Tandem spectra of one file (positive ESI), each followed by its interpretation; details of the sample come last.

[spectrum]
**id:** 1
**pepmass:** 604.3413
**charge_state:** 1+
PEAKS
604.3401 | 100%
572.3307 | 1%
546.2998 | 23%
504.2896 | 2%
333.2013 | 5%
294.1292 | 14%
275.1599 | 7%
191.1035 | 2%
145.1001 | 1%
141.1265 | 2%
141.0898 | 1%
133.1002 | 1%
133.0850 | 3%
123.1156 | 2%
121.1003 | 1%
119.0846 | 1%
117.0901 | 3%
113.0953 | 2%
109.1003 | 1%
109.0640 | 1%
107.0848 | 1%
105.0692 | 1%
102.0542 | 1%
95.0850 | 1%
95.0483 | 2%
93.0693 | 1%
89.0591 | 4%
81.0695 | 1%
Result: Composition C31H51NNaO9+; not identified further. Another ion of the same compound would help confirm this. Elutes at 497 s.

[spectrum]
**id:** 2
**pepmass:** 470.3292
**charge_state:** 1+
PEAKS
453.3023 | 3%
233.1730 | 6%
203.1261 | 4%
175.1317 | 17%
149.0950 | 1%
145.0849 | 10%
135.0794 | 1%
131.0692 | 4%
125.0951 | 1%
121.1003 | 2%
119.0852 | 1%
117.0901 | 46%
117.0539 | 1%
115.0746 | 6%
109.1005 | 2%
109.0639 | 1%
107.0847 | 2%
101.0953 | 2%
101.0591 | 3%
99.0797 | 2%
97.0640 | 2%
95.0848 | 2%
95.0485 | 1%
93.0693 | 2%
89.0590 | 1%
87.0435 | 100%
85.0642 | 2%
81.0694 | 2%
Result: Likely formula C22H44O9 ([M+NH4]+, ion C22H48NO9+). Elutes at 489 s.

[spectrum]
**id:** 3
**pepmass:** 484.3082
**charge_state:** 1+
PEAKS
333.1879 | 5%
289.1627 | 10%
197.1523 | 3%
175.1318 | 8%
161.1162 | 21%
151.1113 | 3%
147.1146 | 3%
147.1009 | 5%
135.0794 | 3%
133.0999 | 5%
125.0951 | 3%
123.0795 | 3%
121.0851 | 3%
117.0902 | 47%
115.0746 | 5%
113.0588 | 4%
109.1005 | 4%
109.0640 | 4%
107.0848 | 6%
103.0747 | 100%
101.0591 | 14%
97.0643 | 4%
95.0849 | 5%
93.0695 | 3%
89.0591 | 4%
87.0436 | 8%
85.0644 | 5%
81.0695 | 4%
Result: Likely formula C22H42O10 ([M+NH4]+, ion C22H46NO10+). Elutes at 487 s.

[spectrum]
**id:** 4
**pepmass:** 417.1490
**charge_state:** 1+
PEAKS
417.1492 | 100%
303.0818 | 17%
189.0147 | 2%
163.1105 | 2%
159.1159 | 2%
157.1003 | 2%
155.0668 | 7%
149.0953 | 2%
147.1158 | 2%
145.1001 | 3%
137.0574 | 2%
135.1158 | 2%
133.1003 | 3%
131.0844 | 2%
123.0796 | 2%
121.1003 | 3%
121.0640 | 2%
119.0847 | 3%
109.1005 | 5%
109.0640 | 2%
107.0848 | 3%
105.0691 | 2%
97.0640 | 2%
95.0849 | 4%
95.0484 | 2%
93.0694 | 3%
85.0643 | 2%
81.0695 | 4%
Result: Likely formula C20H26O8 ([M+Na]+, ion C20H26NaO8+). Elutes at 492 s.
Candidates for C20H26O8 [M+Na]+, with the chance of each: 6-[2-(5-carboxypentoxycarbonyl)benzoyl]oxyhexanoic acid, O=C(O)CCCCCOC(=O)c1ccccc1C(=O)OCCCCCC(=O)O (14%); something else (86%)

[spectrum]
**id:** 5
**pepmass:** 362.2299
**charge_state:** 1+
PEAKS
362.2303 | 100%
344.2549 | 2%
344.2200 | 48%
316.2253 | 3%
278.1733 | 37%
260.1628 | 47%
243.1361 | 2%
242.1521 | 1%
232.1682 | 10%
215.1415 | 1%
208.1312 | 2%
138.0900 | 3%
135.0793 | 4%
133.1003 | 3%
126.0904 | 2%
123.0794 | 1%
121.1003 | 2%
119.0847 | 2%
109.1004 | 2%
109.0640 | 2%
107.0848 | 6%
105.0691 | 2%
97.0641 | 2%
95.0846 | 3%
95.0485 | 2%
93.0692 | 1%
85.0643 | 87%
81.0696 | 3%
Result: Likely formula C21H31NO4 ([M+H]+, ion C21H32NO4+). Elutes at 491 s.

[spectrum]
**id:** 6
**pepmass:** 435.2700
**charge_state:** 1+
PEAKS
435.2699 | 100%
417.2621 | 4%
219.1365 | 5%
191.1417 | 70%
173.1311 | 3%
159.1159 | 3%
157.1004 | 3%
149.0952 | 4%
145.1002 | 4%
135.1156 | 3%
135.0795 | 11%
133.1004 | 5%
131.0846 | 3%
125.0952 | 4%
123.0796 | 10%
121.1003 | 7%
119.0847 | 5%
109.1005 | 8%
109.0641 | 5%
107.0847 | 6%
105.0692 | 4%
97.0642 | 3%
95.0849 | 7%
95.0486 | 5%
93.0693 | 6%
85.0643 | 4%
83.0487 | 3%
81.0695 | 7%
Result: Best ion formula, uncertain: C25H39O6+. Elutes at 490 s.

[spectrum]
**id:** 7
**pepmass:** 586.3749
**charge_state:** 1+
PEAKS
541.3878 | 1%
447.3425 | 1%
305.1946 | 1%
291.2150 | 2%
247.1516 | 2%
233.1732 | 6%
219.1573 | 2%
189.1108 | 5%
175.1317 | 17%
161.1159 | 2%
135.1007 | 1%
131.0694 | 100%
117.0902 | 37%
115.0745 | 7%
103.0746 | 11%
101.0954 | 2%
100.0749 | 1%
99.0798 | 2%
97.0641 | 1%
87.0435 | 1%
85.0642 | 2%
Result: Likely formula C27H52O12 ([M+NH4]+, ion C27H56NO12+). Elutes at 489 s.

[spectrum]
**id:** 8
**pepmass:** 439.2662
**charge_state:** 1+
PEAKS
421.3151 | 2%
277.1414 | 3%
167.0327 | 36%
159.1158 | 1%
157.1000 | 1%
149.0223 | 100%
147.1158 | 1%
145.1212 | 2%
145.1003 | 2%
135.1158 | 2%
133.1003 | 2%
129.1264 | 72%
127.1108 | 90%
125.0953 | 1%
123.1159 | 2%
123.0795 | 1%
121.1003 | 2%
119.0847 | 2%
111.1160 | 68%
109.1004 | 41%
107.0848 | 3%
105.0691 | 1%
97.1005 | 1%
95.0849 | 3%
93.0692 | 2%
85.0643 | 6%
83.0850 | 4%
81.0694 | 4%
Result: Likely formula C24H38O7 ([M+H]+, ion C24H39O7+). Elutes at 498 s.

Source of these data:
Source given for the study: environmental samples
Acquired on: Q Exactive
Run details: setting: BEAST 2018 mesocosm experiment; time: time point B; bloom: 2; material: sea spray aerosol
Data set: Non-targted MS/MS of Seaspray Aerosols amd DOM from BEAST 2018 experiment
